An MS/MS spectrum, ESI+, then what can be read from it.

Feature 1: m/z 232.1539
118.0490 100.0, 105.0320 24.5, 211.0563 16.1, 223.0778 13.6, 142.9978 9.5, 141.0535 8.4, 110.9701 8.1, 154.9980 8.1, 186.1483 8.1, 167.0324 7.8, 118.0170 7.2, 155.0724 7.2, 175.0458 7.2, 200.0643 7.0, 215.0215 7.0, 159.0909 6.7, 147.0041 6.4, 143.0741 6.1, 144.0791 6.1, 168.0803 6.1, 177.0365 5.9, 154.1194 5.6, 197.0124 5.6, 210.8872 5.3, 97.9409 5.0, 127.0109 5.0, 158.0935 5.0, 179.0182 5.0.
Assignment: Composition C11H22NO4+; not identified further. It comes off at 115 s.
Peak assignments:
- m/z 186.1483 C10H20NO2+ (loss of CH2O2)
- m/z 144.0791 C10H10N+ (loss of CH12O4)
- m/z 118.0490 C4H8NO3+ (loss of C7H14O)
- m/z 105.0320 C7H5O+ (loss of C4H17NO3)

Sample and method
Sample origin: Homo sapiens
Acquired on: maXis
Material: feces
Project: Danone fermentation study
